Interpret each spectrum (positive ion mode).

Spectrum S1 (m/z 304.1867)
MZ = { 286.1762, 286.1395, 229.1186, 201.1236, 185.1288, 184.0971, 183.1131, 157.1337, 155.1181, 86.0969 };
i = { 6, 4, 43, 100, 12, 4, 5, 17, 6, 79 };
ann = ["C13H24N3O4+ (H2O lost)", "", "C10H17N2O4+ (C3H9NO lost)", "C9H17N2O3+", "C9H17N2O2+", "", "C9H15N2O2+", "C8H17N2O+", "C8H15N2O+", "C5H12N+"]
Assignment: C13H26N3O5+; most likely C13H25N3O5 as [M+H]+. No structure assigned. (p = 0.99). tR 3.6 min. Energy setting: 30.

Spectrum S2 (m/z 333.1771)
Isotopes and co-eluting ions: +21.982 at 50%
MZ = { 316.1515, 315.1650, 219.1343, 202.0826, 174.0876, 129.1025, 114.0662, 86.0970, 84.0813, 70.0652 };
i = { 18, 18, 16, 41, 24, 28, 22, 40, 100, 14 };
ann = ["C13H22N3O6+ (NH3 lost)", "", "C9H19N2O4+", "C7H12N3O4+", "C6H12N3O3+", "C6H13N2O+", "C4H8N3O+", "C5H12N+", "C5H10N+", "C4H8N+"]
Assignment: C13H25N4O6+; most likely C13H24N4O6 as [M+H]+. No structure assigned. (p = 0.94). tR 3.6 min. Energy setting: 30.
Possible structures for C13H24N4O6 [M+H]+ (probability): CCC(C)C(NC(=O)CNC(=O)CNC(=O)C(N)CO)C(=O)O (in silico), p=0.07; CC(C)CC(NC(=O)CNC(=O)CNC(=O)C(N)CO)C(=O)O (in silico), p=0.06; Ser-Asn-Ile, CCC(C)C(NC(=O)C(CC(N)=O)NC(=O)C(N)CO)C(=O)O, p=0.04; Ser-Asn-Leu, CC(C)CC(NC(=O)C(CC(N)=O)NC(=O)C(N)CO)C(=O)O, p=0.04; none of these, p=0.79

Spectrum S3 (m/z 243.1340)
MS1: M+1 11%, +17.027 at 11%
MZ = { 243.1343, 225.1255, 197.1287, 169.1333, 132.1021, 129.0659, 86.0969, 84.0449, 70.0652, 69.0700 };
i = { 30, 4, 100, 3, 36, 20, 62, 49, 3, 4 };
ann = ["C11H19N2O4+ (precursor)", "", "C10H17N2O2+ (CH2O2 lost)", "", "C6H14NO2+", "C5H9N2O2+", "C5H12N+", "C4H6NO+", "", "C5H9+"]
Assignment: Composition C11H19N2O4+; not identified further. Class: Carboxylic acids and derivatives. (p = 1.00). tR 3.6 min. Energy setting: 30.

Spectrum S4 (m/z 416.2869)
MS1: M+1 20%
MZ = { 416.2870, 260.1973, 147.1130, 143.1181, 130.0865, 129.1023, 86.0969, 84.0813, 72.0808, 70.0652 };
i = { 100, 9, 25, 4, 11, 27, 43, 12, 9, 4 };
ann = ["C19H38N5O5+ (precursor)", "C12H26N3O3+", "C6H15N2O2+", "C7H15N2O+", "C6H12NO2+", "C6H13N2O+", "C5H12N+", "C5H10N+", "C4H10N+", "C4H8N+"]
Assignment: C19H38N5O5+; most likely C19H37N5O5 as [M+H]+. No structure assigned. (p = 0.99). tR 3.6 min. Energy setting: 30.

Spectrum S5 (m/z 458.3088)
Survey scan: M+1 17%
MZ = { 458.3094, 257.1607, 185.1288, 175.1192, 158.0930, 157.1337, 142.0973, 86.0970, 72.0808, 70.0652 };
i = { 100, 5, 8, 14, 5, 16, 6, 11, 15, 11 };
ann = ["C20H40N7O5+ (precursor)", "C11H21N4O3+", "C9H17N2O2+", "C6H15N4O2+", "C6H12N3O2+", "C8H17N2O+", "C6H12N3O+", "C5H12N+", "C4H10N+", "C4H8N+"]
Assignment: C20H40N7O5+; most likely C20H39N7O5 as [M+H]+. No structure assigned. Class: Polypeptides. (p = 0.92). tR 3.6 min. Energy setting: 30.

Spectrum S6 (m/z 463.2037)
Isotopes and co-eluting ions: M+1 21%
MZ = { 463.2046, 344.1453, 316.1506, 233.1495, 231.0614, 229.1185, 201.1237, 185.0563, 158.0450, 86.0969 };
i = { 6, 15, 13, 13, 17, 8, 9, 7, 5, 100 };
ann = ["C18H31N4O10+ (precursor)", "C14H22N3O7+", "C13H22N3O6+", "C10H21N2O4+", "C8H11N2O6+", "C10H17N2O4+", "C9H17N2O3+", "C7H9N2O4+", "C6H8NO4+", "C5H12N+"]
Assignment: C18H31N4O10+; most likely C18H30N4O10 as [M+H]+. No structure assigned. (p = 1.00). tR 3.6 min. Energy setting: 30.

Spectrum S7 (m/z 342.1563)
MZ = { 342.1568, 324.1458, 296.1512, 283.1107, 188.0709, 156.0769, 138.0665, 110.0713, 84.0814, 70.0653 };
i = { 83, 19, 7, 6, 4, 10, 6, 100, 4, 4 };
ann = ["C17H20N5O3+ (precursor)", "C17H18N5O2+ (H2O lost)", "C16H18N5O+ (CH2O2 lost)", "", "C11H10NO2+ from *C(Cc1c[nH]c2ccccc12)C(=O)O", "C6H10N3O2+", "C6H8N3O+ from *C(=O)C(N)Cc1c[nH]cn1", "C5H8N3+ histidine immonium", "", ""]
Assignment: C17H19N5O3, seen as [M+H]+. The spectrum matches His Trp from METLIN, NC(Cc1c[nH]cn1)C(=O)NC(Cc1c[nH]c2ccccc12)C(=O)O (MSI level 2). Class: Organic acids and derivatives > Carboxylic acids and derivatives. tR 3.6 min. Energy setting: 30.

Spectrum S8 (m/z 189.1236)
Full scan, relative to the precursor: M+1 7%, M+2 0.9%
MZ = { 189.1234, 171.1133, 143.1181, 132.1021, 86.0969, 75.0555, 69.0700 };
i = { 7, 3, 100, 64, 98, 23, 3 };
ann = ["C8H17N2O3+ (precursor)", "", "C7H15N2O+ (CH2O2 lost)", "C6H14NO2+ (C2H3NO lost)", "C5H12N+", "C2H7N2O+", ""]
Assignment: Composition C8H17N2O3+; not identified further. Class: Carboxylic acids and derivatives. (p = 1.00). tR 3.6 min. Energy setting: 30.

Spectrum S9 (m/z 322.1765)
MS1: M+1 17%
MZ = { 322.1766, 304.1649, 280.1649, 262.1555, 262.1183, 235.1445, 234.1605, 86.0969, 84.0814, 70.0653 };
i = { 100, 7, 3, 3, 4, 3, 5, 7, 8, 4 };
ann = ["C16H24N3O4+ (precursor)", "C16H22N3O3+ (H2O lost)", "C14H22N3O3+ (C2H2O lost)", "C14H20N3O2+ (C2H4O2 lost)", "C13H16N3O3+ (C3H8O lost)", "C13H19N2O2+ (C3H5NO2 lost)", "C13H20N3O+ (C3H4O3 lost)", "C5H12N+", "C5H10N+", "C4H8N+"]
Assignment: Composition C16H24N3O4+; not identified further. (p = 0.99). tR 3.6 min. Energy setting: 30.

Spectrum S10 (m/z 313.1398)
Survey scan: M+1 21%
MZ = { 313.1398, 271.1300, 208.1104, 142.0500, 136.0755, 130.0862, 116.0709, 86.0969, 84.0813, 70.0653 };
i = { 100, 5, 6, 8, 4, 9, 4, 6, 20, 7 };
ann = ["C14H21N2O6+ (precursor)", "C12H19N2O5+ (C2H2O lost)", "C12H16O3+•", "C6H8NO3+", "C8H10NO+", "C6H12NO2+", "C5H10NO2+", "C5H12N+", "C5H10N+", "C4H8N+"]
Assignment: Ion formula probably C14H21N2O6+. This ion alone may not settle the call. (p = 0.86). tR 3.6 min. Energy setting: 30.

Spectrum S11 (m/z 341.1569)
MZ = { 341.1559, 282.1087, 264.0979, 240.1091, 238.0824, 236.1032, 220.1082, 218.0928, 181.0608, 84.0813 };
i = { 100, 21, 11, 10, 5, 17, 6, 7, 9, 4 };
ann = ["C13H21N6O5+ (precursor)", "C12H16N3O5+ (CH5N3 lost)", "C12H14N3O4+ (CH7N3O lost)", "C9H14N5O3+", "C10H12N3O4+", "C11H14N3O3+", "C11H14N3O2+", "C11H12N3O2+", "C8H9N2O3+", "C5H10N+"]
Assignment: Best formula C13H20N6O5 as [M+H]+; not identified further. tR 3.6 min. Energy setting: 30.

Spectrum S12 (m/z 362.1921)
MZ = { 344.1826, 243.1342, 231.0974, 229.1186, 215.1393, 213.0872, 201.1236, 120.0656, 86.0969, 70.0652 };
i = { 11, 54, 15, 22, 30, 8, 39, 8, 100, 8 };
ann = ["C15H26N3O6+ (H2O lost)", "C11H19N2O4+", "C9H15N2O5+", "C10H17N2O4+", "C10H19N2O3+", "C9H13N2O4+", "C9H17N2O3+", "C4H10NO3+", "C5H12N+", "C4H8N+"]
Assignment: C15H28N3O7+; most likely C15H27N3O7 as [M+H]+. No structure assigned. (p = 0.96). tR 3.6 min. Energy setting: 30.
Possible structures for C15H27N3O7 [M+H]+ (probability): Ile-Glu-Thr, CCC(C)C(N)C(=O)NC(CCC(=O)O)C(=O)NC(C(=O)O)C(C)O, p=0.22; Leu-Glu-Thr, CC(C)CC(N)C(=O)NC(CCC(=O)O)C(=O)NC(C(=O)O)C(C)O, p=0.05; none of these, p=0.73

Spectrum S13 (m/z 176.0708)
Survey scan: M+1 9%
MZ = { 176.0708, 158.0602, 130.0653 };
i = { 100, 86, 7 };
ann = ["C10H10NO2+ (precursor)", "C10H8NO+ (H2O lost)", "C9H8N+ (CH2O2 lost)"]
Assignment: C10H10NO2+; most likely C10H9NO2 as [M+H]+. No structure assigned. Class: Quinolines and derivatives. (p = 1.00). tR 3.6 min. Energy setting: 30.
Possible structures for C10H9NO2 [M+H]+ (probability): 7-hydroxy-4-methyl-1H-quinolin-2-one, Cc1cc(=O)[nH]c2cc(O)ccc12, p=0.18; 3-methyl-quinolin-2,8-diol, Cc1cc2cccc(O)c2nc1O, p=0.06; 2-(hydroxymethyl)quinolin-8-ol, OCc1ccc2cccc(O)c2n1, p=0.03; 6-hydroxy-4-methyl-1H-quinolin-2-one, Cc1cc(=O)[nH]c2ccc(O)cc12, p=0.03; none of these, p=0.70

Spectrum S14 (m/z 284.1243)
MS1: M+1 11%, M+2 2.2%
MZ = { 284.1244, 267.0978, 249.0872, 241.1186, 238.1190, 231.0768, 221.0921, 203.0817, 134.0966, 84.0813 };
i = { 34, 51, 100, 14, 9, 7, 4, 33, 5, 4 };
ann = ["C12H18N3O5+ (precursor)", "C12H15N2O5+ (NH3 lost)", "C12H13N2O4+ (H2O + NH3 lost)", "C11H17N2O4+ (HNCO lost)", "C11H16N3O3+ (CH2O2 lost)", "C12H11N2O3+ (2 H2O + NH3 lost)", "C11H13N2O3+ (CH5NO2 lost)", "C11H11N2O2+ (CH7NO3 lost)", "C9H12N+", "C5H10N+"]
Assignment: C12H18N3O5+; most likely C12H17N3O5 as [M+H]+. No structure assigned. Class: Carboxylic acids and derivatives. (p = 0.72). tR 3.6 min. Energy setting: 30.

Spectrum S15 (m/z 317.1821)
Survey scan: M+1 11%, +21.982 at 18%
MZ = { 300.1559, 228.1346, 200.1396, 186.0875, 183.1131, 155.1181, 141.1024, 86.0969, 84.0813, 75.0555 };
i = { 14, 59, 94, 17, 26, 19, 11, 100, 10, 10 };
ann = ["C13H22N3O5+ (NH3 lost)", "C10H18N3O3+ (C3H7NO2 lost)", "C9H18N3O2+", "C7H12N3O3+", "C9H15N2O2+", "C8H15N2O+", "C7H13N2O+", "C5H12N+", "C5H10N+", "C2H7N2O+"]
Assignment: C13H25N4O5+; most likely C13H24N4O5 as [M+H]+. No structure assigned. (p = 0.97). tR 3.7 min. Energy setting: 30.

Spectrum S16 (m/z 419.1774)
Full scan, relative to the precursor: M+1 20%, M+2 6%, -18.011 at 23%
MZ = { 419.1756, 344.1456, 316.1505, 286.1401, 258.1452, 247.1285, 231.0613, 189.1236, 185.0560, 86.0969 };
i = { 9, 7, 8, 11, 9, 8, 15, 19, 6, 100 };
ann = ["C16H27N4O9+ (precursor)", "C14H22N3O7+ (C2H5NO2 lost)", "C13H22N3O6+", "C12H20N3O5+", "C11H20N3O4+", "C10H19N2O5+", "C8H11N2O6+", "C8H17N2O3+", "C7H9N2O4+", "C5H12N+"]
Assignment: C16H27N4O9+; most likely C16H26N4O9 as [M+H]+. No structure assigned. Class: Polypeptides. (p = 0.98). tR 3.7 min. Energy setting: 30.

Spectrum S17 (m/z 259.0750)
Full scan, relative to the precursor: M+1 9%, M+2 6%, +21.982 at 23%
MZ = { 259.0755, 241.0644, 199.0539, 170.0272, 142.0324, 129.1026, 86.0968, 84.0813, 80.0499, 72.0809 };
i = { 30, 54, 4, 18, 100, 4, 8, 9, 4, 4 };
ann = ["C10H15N2O4S+ (precursor)", "C10H13N2O3S+ (H2O lost)", "", "C7H8NO2S+ (C3H7NO2 lost)", "C6H8NOS+", "C6H13N2O+", "C5H12N+", "C5H10N+", "", ""]
Assignment: C10H15N2O4S+; most likely C10H14N2O4S as [M+H]+. No structure assigned. (p = 0.94). tR 3.7 min. Energy setting: 30.

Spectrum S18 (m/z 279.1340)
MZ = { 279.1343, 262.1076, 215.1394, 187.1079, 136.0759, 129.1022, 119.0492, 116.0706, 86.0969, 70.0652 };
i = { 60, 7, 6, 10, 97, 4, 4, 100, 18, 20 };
ann = ["C14H19N2O4+ (precursor)", "C14H16NO4+ (NH3 lost)", "", "", "C8H10NO+ tyrosine immonium", "", "C8H7O+", "C5H10NO2+ from *N1CCCC1C(=O)O", "C5H12N+", "C4H8N+ pyrrolinium (proline/pyrrolidine immonium)"]
Assignment: [M+H]+ of tyrosyl-proline (C14H18N2O4); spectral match. NC(Cc1ccc(O)cc1)C(=O)N1CCCC1C(=O)O. Belongs to Carboxylic acids and derivatives. tR 3.7 min. Energy setting: 30.

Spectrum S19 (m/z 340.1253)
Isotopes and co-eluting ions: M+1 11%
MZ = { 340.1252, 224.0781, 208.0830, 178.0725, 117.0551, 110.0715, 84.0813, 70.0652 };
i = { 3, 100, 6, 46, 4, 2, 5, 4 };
ann = ["C13H18N5O6+ (precursor)", "C8H10N5O3+", "C8H10N5O2+", "C7H8N5O+", "", "", "C5H10N+", "C4H8N+"]
Assignment: C13H18N5O6+; most likely C13H17N5O6 as [M+H]+. No structure assigned. Class: Purine nucleosides. (p = 0.99). tR 3.7 min. Energy setting: 30.
Possible structures for C13H17N5O6 [M+H]+ (probability): CC(Nc1nc2c(ncn2C2CC(O)C(CO)O2)c(=O)[nH]1)C(=O)O, p=0.22; none of these, p=0.78

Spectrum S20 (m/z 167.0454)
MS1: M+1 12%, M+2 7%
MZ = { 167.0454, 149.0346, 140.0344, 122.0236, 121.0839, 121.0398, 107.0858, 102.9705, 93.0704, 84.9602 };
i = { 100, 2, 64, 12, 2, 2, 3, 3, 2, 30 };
ann = ["C7H7N2O3+ (precursor)", "", "C6H6NO3+ (HCN lost)", "C6H4NO2+ (CH3NO lost)", "", "", "", "", "", ""]
Assignment: C7H7N2O3+; most likely C7H6N2O3 as [M+H]+. No structure assigned. Class: Pyridines and derivatives. (p = 0.98). tR 3.7 min. Energy setting: 30.
Possible structures for C7H6N2O3 [M+H]+ (probability): 6-carbamoylpyridine-2-carboxylic acid, NC(=O)c1cccc(C(=O)O)n1, p=0.12; 2-carbamoylpyridine-4-carboxylic acid, NC(=O)c1cc(C(=O)O)ccn1, p=0.08; none of these, p=0.80

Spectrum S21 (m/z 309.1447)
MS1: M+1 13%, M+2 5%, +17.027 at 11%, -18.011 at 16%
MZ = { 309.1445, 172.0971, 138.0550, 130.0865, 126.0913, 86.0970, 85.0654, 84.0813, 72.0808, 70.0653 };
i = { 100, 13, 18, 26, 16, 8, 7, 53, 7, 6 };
ann = ["C15H21N2O5+ (precursor)", "C8H14NO3+", "C7H8NO2+", "C6H12NO2+", "C7H12NO+", "C5H12N+", "C5H9O+", "C5H10N+", "C4H10N+", "C4H8N+"]
Assignment: Composition C15H21N2O5+; not identified further. (p = 0.93). tR 3.7 min. Energy setting: 30.

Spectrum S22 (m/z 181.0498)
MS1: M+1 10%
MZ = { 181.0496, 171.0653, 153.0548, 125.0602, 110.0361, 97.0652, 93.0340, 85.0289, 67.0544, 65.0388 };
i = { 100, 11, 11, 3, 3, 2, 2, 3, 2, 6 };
ann = ["C9H9O4+ (precursor)", "", "C8H9O3+ (CO lost)", "C7H9O2+ (C2O2 lost)", "C6H6O2+•", "C6H9O+ (C3O3 lost)", "C6H5O+ (C3H4O3 lost)", "C4H5O2+ (C5H4O2 lost)", "C5H7+", "C5H5+"]
Assignment: Composition C9H9O4+; not identified further. (p = 1.00). tR 3.7 min. Energy setting: 30.

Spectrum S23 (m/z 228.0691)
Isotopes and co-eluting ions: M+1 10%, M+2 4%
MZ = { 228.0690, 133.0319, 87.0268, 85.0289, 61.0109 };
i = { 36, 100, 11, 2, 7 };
ann = ["C10H14NO3S+ (precursor)", "C5H9O2S+ (C5H5NO lost)", "C4H7S+", "", "C2H5S+"]
Assignment: Ion formula probably C10H14NO3S+. (p = 0.70). tR 3.7 min. Energy setting: 30.
Possible structures for C10H14NO3S [M]+ (probability): CSCCC(C(=O)O)[n+]1cccc(O)c1 (in silico), p=0.17; none of these, p=0.83

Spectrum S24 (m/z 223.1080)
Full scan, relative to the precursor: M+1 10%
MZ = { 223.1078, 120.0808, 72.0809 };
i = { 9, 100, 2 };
ann = ["C11H15N2O3+ (precursor)", "C8H10N+", ""]
Assignment: Composition C11H15N2O3+; not identified further. (p = 0.96). tR 3.7 min. Energy setting: 30.

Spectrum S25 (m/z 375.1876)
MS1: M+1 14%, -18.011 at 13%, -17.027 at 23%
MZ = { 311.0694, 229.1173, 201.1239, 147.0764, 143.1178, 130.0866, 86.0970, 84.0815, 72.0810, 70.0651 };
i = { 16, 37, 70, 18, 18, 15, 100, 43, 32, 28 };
ann = ["", "", "C9H17N2O3+", "C5H11N2O3+", "C7H15N2O+", "C6H12NO2+", "C5H12N+", "C5H10N+", "C4H10N+", "C4H8N+"]
Assignment: C15H27N4O7+; most likely C15H26N4O7 as [M+H]+. No structure assigned. (p = 0.91). tR 3.7 min. Energy setting: 30.

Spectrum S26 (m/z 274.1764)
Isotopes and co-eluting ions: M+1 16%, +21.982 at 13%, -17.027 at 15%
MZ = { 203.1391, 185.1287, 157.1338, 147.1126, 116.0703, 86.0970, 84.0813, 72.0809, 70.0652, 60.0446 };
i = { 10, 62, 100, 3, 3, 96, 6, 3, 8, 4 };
ann = ["C9H19N2O3+ (C3H5NO lost)", "C9H17N2O2+ (C3H7NO2 lost)", "C8H17N2O+", "", "", "C5H12N+", "C5H10N+", "", "C4H8N+", ""]
Assignment: C12H24N3O4+; most likely C12H23N3O4 as [M+H]+. No structure assigned. Class: Polypeptides. (p = 0.97). tR 3.7 min. Energy setting: 30.
Possible structures for C12H23N3O4 [M+H]+ (probability): Ile-Ala-Ala, CCC(C)C(N)C(=O)NC(C)C(=O)NC(C)C(=O)O, p=0.15; Leu-Ala-Ala, CC(C)CC(N)C(=O)NC(C)C(=O)NC(C)C(=O)O, p=0.11; none of these, p=0.74

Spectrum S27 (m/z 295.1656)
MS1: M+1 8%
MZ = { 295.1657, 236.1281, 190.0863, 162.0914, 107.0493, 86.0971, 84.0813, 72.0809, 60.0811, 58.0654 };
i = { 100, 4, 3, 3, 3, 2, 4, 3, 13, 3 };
ann = ["C15H23N2O4+ (precursor)", "C13H18NO3+ (C2H5NO lost)", "C11H12NO2+", "C10H12NO+", "C7H7O+", "C5H12N+", "C5H10N+", "C4H10N+", "C3H10N+", "C3H8N+"]
Assignment: C15H23N2O4+; most likely C15H23N2O4 as [M]+. No structure assigned. (p = 0.92). tR 3.8 min. Energy setting: 30.
Possible structures for C15H23N2O4 [M]+ (probability): CC(C(=O)NC(Cc1ccc(O)cc1)C(=O)O)[N+](C)(C)C (in silico), p=0.22; none of these, p=0.78

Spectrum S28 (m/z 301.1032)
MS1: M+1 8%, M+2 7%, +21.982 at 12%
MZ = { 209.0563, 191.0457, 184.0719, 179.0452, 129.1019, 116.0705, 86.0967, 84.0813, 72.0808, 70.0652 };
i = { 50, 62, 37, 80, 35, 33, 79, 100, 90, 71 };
ann = ["C9H9N2O4+ (C3H8O3 lost)", "C9H7N2O3+", "", "C8H7N2O3+", "C6H13N2O+", "C5H10NO2+", "C5H12N+", "C5H10N+", "C4H10N+", "C4H8N+"]
Assignment: Formula only (level 4): C12H16N2O7, [M+H]+. tR 3.8 min. Energy setting: 30.

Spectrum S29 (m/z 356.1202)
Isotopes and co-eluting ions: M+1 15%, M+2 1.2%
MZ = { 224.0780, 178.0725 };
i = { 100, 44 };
ann = ["C8H10N5O3+", "C7H8N5O+"]
Assignment: C13H18N5O7+; most likely C13H17N5O7 as [M+H]+. No structure assigned. (p = 0.99). tR 3.8 min. Energy setting: 30.
Possible structures for C13H17N5O7 [M+H]+ (probability): CC(Nc1nc(O)c2ncn(C3OC(CO)C(O)C3O)c2n1)C(=O)O, p=0.29; none of these, p=0.71

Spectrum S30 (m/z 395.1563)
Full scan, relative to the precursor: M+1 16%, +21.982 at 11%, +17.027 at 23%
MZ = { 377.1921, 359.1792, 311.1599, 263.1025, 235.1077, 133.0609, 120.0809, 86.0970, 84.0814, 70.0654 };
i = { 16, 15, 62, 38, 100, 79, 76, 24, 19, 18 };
ann = ["", "", "C15H23N2O5+ (C2N2O2 lost)", "C13H15N2O4+", "C12H15N2O3+", "C4H9N2O3+", "C8H10N+", "C5H12N+", "C5H10N+", "C4H8N+"]
Assignment: C17H23N4O7+; most likely C17H22N4O7 as [M+H]+. No structure assigned. Class: Polypeptides. (p = 0.95). tR 3.8 min. Energy setting: 30.
Possible structures for C17H22N4O7 [M+H]+ (probability): Asp-Phe-Asn, NC(=O)CC(NC(=O)C(Cc1ccccc1)NC(=O)C(N)CC(=O)O)C(=O)O, p=0.53; none of these, p=0.47

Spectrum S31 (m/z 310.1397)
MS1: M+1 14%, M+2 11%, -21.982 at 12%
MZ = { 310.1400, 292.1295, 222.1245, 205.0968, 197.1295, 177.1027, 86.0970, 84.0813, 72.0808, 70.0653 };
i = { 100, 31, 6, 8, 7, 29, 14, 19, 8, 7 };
ann = ["C14H20N3O5+ (precursor)", "C14H18N3O4+ (H2O lost)", "C11H16N3O2+ (C3H4O3 lost)", "C11H13N2O2+", "C10H17N2O2+", "C10H13N2O+", "C5H12N+", "C5H10N+", "C4H10N+", "C4H8N+"]
Assignment: Composition C14H20N3O5+; not identified further. (p = 0.99). tR 3.8 min. Energy setting: 30.

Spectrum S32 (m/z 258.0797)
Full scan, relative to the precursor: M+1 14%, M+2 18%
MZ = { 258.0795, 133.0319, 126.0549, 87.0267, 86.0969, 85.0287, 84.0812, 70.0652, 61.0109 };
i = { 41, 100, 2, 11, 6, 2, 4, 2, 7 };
ann = ["C11H16NO4S+ (precursor)", "C5H9O2S+", "", "C4H7S+", "C5H12N+", "", "", "", "C2H5S+"]
Assignment: Precursor ion composition C11H16NO4S+; no structure assigned. tR 3.8 min. Energy setting: 30.

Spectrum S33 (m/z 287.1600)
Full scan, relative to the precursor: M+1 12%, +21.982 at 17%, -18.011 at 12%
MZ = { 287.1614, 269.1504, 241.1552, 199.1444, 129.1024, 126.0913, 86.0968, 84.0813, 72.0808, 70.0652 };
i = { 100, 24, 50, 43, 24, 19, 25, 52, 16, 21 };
ann = ["C13H23N2O5+ (precursor)", "C13H21N2O4+ (H2O lost)", "C12H21N2O3+ (CH2O2 lost)", "C10H19N2O2+ (C3H4O3 lost)", "C6H13N2O+", "C7H12NO+", "C5H12N+", "C5H10N+", "C4H10N+", "C4H8N+"]
Assignment: C13H23N2O5+; most likely C13H22N2O5 as [M+H]+. No structure assigned. Class: Carboxylic acids and derivatives. (p = 0.93). tR 3.8 min. Energy setting: 30.
Possible structures for C13H22N2O5 [M+H]+ (probability): CC(=O)NC(CCCCN1CCCC1C(=O)O)C(=O)O (in silico), p=0.19; none of these, p=0.81

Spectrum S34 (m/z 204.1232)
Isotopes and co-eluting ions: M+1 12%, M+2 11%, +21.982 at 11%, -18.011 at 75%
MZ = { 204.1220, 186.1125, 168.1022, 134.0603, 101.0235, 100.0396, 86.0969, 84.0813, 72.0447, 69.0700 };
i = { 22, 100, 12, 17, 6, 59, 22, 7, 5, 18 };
ann = ["C9H18NO4+ (precursor)", "C9H16NO3+ (H2O lost)", "C9H14NO2+ (2 H2O lost)", "C8H8NO+ (CH10O3 lost)", "C4H5O3+", "C4H6NO2+", "C5H12N+", "C5H10N+", "C3H6NO+", "C5H9+"]
Assignment: Composition C9H18NO4+; not identified further. (p = 1.00). tR 3.8 min. Energy setting: 30.

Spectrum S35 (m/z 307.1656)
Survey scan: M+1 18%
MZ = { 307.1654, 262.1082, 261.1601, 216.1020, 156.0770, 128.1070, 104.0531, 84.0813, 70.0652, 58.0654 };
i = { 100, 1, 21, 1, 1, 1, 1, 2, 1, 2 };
ann = ["C16H23N2O4+ (precursor)", "", "C15H21N2O2+ (CH2O2 lost)", "C13H14NO2+ (C3H9NO2 lost)", "", "C7H14NO+", "", "C5H10N+", "", "C3H8N+"]
Assignment: Composition C16H23N2O4+; not identified further. (p = 0.99). tR 3.8 min. Energy setting: 30.

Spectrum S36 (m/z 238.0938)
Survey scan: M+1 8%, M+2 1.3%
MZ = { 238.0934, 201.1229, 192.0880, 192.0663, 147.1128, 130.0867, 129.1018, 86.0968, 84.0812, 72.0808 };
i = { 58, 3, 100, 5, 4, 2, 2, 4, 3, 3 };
ann = ["C9H12N5O3+ (precursor)", "", "C8H10N5O+ (CH2O2 lost)", "", "", "", "", "", "", ""]
Assignment: C9H12N5O3+; most likely C9H11N5O3 as [M+H]+. No structure assigned. Class: Imidazopyrimidines. (p = 0.95). tR 3.8 min. Energy setting: 30.
Possible structures for C9H11N5O3 [M+H]+ (probability): 2-[(6-oxo-1,7-dihydropurin-2-yl)amino]butanoic acid, CCC(Nc1nc2nc[nH]c2c(=O)[nH]1)C(=O)O, p=0.24; CC(C)(Nc1nc2nc[nH]c2c(=O)[nH]1)C(=O)O, p=0.03; none of these, p=0.73

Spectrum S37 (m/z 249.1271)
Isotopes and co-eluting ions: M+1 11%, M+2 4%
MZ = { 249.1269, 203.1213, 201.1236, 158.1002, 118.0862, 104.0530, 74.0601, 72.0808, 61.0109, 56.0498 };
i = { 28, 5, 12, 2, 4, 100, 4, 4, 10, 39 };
ann = ["C10H21N2O3S+ (precursor)", "C9H19N2OS+ (CH2O2 lost)", "C9H17N2O3+ (CH4S lost)", "C8H16NS+ (C2H5NO3 lost)", "C5H12NO2+ from *NC(C(=O)O)C(C)C", "C4H10NS+ from *C(N)CCSC", "C3H8NO+", "C4H10N+ valine immonium", "C2H5S+", "C3H6N+"]
Assignment: Putatively met-val (C10H20N2O3S, [M+H]+): CSCCC(N)C(=O)NC(C(=O)O)C(C)C. tR 3.8 min. Energy setting: 30.

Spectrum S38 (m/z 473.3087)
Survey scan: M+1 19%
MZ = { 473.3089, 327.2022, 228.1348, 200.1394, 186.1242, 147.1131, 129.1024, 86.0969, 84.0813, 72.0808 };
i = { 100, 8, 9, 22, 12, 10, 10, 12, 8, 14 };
ann = ["C21H41N6O6+ (precursor)", "C15H27N4O4+", "C10H18N3O3+", "C9H18N3O2+", "C8H16N3O2+", "C6H15N2O2+", "C6H13N2O+", "C5H12N+", "C5H10N+", "C4H10N+"]
Assignment: C21H41N6O6+; most likely C21H40N6O6 as [M+H]+. No structure assigned. (p = 0.96). tR 3.8 min. Energy setting: 30.
Possible structures for C21H40N6O6 [M+H]+ (probability): CC(C)CC(NC(=O)C(N)CC(N)=O)C(=O)NC(C(=O)NC(CCCCN)C(=O)O)C(C)C (in silico), p=0.17; CCC(C)C(NC(=O)C(N)CC(N)=O)C(=O)NC(C(=O)NC(CCCCN)C(=O)O)C(C)C (in silico), p=0.05; none of these, p=0.78

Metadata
Acquired on: Thermo Q Exactive Orbitrap
Preparation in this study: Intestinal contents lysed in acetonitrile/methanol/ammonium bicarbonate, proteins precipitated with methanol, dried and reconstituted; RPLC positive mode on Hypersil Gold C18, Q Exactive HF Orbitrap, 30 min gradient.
Sample metadata: run type: pooled QC; material: Feces; chromatography: Reversed phase; Thermo Hypersil GOLD aQ (100 x 2.1mm,1.9um)
Data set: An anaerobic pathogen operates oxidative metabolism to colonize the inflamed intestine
